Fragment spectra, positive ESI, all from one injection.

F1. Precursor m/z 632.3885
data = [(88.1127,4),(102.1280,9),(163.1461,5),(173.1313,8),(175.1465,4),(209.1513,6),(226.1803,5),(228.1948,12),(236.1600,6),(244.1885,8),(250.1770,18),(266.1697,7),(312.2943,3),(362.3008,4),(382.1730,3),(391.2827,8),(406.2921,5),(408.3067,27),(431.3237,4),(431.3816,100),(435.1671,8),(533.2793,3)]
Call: Unassigned. Retention 185 s.

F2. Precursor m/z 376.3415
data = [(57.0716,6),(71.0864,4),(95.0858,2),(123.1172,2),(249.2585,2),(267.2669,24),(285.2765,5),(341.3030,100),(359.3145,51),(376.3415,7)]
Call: C21H46NO4+; most likely C21H42O4 as [M+NH4]+. No structure assigned. Class: Glycerolipids. Estimated probability 1.00. Retention 222 s.
Peaks:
  71.0864 C5H11+
  267.2669 C18H35O+
  341.3030 C21H41O3+
  359.3145 C21H43O4+
  376.3415 C21H46NO4+ precursor

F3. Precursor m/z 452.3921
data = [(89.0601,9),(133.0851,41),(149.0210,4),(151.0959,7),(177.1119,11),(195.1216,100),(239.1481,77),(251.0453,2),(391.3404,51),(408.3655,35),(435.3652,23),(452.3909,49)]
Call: C24H54NO6+; most likely C24H50O6 as [M+NH4]+. No structure assigned. Class: Organooxygen compounds. Estimated probability 0.97. Retention 159 s.
Peaks:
  151.0959 C6H15O4+
  195.1216 C8H19O5+
  239.1481 C10H23O6+
  391.3404 C22H47O5+
  435.3652 C24H51O6+
  452.3909 C24H54NO6+ precursor
Ranked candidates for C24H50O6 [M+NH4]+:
  CCCCCCCCCCCCCCOCCOCCOCCOCCOCCO (49%)
  none of these (51%)

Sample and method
Source: Homo sapiens
Sample: material: plasma
Study: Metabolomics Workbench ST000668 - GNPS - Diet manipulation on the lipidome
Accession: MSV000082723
